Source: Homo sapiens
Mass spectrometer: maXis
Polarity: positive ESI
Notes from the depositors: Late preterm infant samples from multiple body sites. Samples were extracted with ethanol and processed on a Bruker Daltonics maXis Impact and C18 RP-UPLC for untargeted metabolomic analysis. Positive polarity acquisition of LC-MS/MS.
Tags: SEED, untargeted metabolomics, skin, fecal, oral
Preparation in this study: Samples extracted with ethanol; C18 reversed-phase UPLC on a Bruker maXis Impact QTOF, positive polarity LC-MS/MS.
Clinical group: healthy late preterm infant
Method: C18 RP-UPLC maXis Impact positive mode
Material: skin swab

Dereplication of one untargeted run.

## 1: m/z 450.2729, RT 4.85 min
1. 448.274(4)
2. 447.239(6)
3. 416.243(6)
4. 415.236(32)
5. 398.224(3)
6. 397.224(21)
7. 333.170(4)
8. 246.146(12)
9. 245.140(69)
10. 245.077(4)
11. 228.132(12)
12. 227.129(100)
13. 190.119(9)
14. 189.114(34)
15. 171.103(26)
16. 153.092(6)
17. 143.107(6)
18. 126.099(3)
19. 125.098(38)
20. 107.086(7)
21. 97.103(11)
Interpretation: Main product ions: 415.236 C21H35O8+, 245.140 C12H21O5+, 227.129 C12H19O4+, 189.114 C9H17O4+, 171.103 C9H15O3+, 125.098 C8H13O+. Best ion formula, uncertain: C21H40NO9+.

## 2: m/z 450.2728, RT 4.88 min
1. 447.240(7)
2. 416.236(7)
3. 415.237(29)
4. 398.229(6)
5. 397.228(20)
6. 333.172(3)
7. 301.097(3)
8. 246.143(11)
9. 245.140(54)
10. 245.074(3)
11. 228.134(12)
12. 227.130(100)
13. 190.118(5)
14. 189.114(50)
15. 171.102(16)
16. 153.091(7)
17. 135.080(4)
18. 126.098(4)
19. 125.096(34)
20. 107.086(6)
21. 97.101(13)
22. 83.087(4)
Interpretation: The ion is C21H40NO9+. Estimated probability 1.00.

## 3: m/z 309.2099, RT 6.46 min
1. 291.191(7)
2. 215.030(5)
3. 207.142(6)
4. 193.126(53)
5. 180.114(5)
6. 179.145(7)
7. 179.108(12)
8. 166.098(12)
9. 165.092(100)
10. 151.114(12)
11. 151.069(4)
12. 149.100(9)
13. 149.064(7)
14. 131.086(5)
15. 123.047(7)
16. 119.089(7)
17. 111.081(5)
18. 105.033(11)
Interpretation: Peaks explained: 179.145 C12H19O+, 179.108 C11H15O2+, 165.092 C10H13O2+, 151.114 C10H15O+, 111.081 C7H11O+, 105.033 C7H5O+. Ion C18H29O4+, likely [M+H]+ of C18H28O4; structure open. Estimated probability 0.94.

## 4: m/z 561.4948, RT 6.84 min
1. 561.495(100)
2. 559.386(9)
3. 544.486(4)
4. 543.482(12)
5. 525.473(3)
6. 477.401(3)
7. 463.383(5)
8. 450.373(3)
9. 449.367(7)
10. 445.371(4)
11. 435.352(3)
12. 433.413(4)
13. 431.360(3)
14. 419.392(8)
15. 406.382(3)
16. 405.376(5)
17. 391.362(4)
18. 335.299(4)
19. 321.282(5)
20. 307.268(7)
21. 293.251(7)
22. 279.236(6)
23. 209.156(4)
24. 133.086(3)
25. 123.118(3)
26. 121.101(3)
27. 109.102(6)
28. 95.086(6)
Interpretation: Fragment formulas: 543.482 C36H63O3+, 419.392 C28H51O2+. The ion is C36H65O4+. Estimated probability 1.00.

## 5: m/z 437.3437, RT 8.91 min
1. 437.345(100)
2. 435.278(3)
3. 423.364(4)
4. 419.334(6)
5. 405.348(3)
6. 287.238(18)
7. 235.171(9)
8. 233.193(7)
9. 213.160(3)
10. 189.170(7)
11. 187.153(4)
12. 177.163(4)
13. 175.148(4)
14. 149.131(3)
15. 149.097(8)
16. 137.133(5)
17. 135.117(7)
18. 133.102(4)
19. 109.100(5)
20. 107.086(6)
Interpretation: Assigned ions: 287.238 C20H31O+, 235.171 C15H23O2+, 149.097 C10H13O+. The ion is C30H45O2+. Estimated probability 0.98.
Structure candidates for C30H44O2 [M+H]+, most likely first: CC1CCC2(C)CCC3(C)C(=CC(=O)C4C5(C)C=CC(=O)C(C)(C)C5CCC43C)C2C1C (in silico), p=7%; CC1(C)CCC2(C)CCC3(C)C(=CC(=O)C4C5(C)C=CC(=O)C(C)(C)C5CCC43C)C2C1 (in silico), p=6%; other, p=87%

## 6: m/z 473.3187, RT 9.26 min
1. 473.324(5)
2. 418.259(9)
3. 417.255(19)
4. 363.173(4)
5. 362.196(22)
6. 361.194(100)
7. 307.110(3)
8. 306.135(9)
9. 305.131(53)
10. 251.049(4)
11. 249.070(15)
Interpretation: Main product ions: 417.255 C25H38O3P+, 361.194 C21H30O3P+, 305.131 C17H22O3P+. Ion C29H46O3P+, likely [M+H]+ of C29H45O3P; structure open. Estimated probability 0.94.
Structure candidates for C29H45O3P [M+H]+, most likely first: CC(C)(C)c1ccc(OP(C)(=O)Oc2ccc(C(C)(C)C)cc2C(C)(C)C)c(C(C)(C)C)c1, p=25%; bis(2,4-ditert-butylphenyl) methyl phosphite, COP(Oc1ccc(C(C)(C)C)cc1C(C)(C)C)Oc1ccc(C(C)(C)C)cc1C(C)(C)C, p=14%; Cc1cc(C(C)(C)C)c(OP(O)Oc2ccc(C(C)(C)C)cc2C(C)(C)C)c(C(C)(C)C)c1, p=11%; other, p=50%
